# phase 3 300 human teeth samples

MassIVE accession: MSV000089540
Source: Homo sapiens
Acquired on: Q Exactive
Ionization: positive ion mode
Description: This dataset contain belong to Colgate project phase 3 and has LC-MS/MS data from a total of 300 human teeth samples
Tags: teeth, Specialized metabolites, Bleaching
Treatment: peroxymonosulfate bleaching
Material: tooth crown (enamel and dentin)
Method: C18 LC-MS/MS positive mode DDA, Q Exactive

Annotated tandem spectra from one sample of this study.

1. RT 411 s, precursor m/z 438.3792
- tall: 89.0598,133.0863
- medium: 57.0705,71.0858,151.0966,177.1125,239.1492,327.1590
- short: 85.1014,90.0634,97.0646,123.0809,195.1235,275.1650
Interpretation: Likely formula C23H48O6 ([M+NH4]+, ion C23H52NO6+). Estimated probability 0.95.
Chance of each structure for C23H48O6 [M+NH4]+: 2-[2-[2-[2-(2-tridecoxyethoxy)ethoxy]ethoxy]ethoxy]ethanol, CCCCCCCCCCCCCOCCOCCOCCOCCOCCO, p=0.30 | other, p=0.70
Assigned peaks: 239.1492: C10H23O6+ | 195.1235: C8H19O5+ | 151.0966: C6H15O4+ | 85.1014: C6H13+ | 71.0858: C5H11+ | 57.0705: C4H9+

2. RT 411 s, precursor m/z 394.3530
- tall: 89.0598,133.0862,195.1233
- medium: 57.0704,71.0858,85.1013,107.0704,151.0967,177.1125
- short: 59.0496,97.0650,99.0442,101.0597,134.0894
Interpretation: Likely formula C21H44O5 ([M+NH4]+, ion C21H48NO5+). Estimated probability 0.96.
Chance of each structure for C21H44O5 [M+NH4]+: 2-[2-[2-(2-tridecoxyethoxy)ethoxy]ethoxy]ethanol, CCCCCCCCCCCCCOCCOCCOCCOCCO, p=0.30 | 2-[2-[2-[2-(11-methyldodecoxy)ethoxy]ethoxy]ethoxy]ethanol, CC(C)CCCCCCCCCCOCCOCCOCCOCCO, p=0.05 | other, p=0.65
Assigned peaks: 195.1233: C8H19O5+ | 151.0967: C6H15O4+ | 107.0704: C4H11O3+ | 101.0597: C5H9O2+ | 85.1013: C6H13+ | 71.0858: C5H11+ | 57.0704: C4H9+

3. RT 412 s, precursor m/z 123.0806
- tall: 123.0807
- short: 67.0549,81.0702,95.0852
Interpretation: Likely formula C8H10O ([M+H]+, ion C8H11O+). Estimated probability 0.96.
Chance of each structure for C8H10O [M+H]+: 4-Ethylphenol, CCc1ccc(O)cc1, p=0.09 | 2-Phenylethanol, OCCc1ccccc1, p=0.04 | 2-Ethylphenol, CCc1ccccc1O, p=0.03 | 2-Methylbenzyl alcohol, Cc1ccccc1CO, p=0.03 | other, p=0.81
Assigned peaks: 95.0852: C7H11+ | 81.0702: C6H9+ | 67.0549: C5H7+

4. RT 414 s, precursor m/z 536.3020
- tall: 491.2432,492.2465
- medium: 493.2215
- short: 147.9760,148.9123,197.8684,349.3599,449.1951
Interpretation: Unknown.

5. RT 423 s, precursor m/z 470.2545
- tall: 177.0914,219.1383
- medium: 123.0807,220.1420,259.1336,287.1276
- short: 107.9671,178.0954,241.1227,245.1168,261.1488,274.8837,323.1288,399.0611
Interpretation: Likely formula C27H32O6 ([M+NH4]+, ion C27H36NO6+). Estimated probability 0.91.
Assigned peaks: 287.1276: C17H19O4+ | 261.1488: C16H21O3+ | 259.1336: C16H19O3+ | 241.1227: C16H17O2+ | 219.1383: C14H19O2+ | 177.0914: C11H13O2+

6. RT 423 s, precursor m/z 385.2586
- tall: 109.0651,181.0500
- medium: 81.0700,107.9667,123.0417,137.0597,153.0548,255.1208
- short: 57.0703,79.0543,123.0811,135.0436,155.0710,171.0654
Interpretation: Likely formula C21H36O6 ([M+H]+, ion C21H37O6+). Estimated probability 0.96.
Chance of each structure for C21H36O6 [M+H]+: tributyl cyclohexane-1,2,3-tricarboxylate, CCCCOC(=O)C1CCCC(C(=O)OCCCC)C1C(=O)OCCCC, p=0.22 | tributyl cyclohexane-1,2,4-tricarboxylate, CCCCOC(=O)C1CCC(C(=O)OCCCC)C(C(=O)OCCCC)C1, p=0.15 | tris(2-methylpropyl) cyclohexane-1,2,3-tricarboxylate, CC(C)COC(=O)C1CCCC(C(=O)OCC(C)C)C1C(=O)OCC(C)C, p=0.09 | tributyl cyclohexane-1,3,5-tricarboxylate, CCCCOC(=O)C1CC(C(=O)OCCCC)CC(C(=O)OCCCC)C1, p=0.06 | tris(2-methylpropyl) cyclohexane-1,2,4-tricarboxylate, CC(C)COC(=O)C1CCC(C(=O)OCC(C)C)C(C(=O)OCC(C)C)C1, p=0.06 | other, p=0.42
Assigned peaks: 181.0500: C9H9O4+ | 171.0654: C8H11O4+ | 153.0548: C8H9O3+ | 137.0597: C8H9O2+ | 109.0651: C7H9O+ | 81.0700: C6H9+

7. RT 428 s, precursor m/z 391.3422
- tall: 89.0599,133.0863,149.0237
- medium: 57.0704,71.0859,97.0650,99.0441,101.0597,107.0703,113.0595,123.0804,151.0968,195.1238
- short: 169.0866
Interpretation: Likely formula C22H46O5 ([M+H]+, ion C22H47O5+). Estimated probability 0.97.
Chance of each structure for C22H46O5 [M+H]+: 2-[2-[2-(2-tetradecoxyethoxy)ethoxy]ethoxy]ethanol, CCCCCCCCCCCCCCOCCOCCOCCOCCO, p=0.49 | other, p=0.51
Assigned peaks: 195.1238: C8H19O5+ | 151.0968: C6H15O4+ | 113.0595: C6H9O2+ | 107.0703: C4H11O3+ | 101.0597: C5H9O2+ | 99.0441: C5H7O2+ | 97.0650: C6H9O+ | 71.0859: C5H11+ | 57.0704: C4H9+

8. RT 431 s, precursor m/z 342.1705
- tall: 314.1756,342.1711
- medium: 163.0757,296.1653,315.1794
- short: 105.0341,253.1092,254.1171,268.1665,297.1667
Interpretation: The ion is C20H24NO4+. Estimated probability 1.00.
Assigned peaks: 342.1711: C20H24NO4+ precursor | 314.1756: C19H24NO3+ | 296.1653: C19H22NO2+ | 163.0757: C10H11O2+
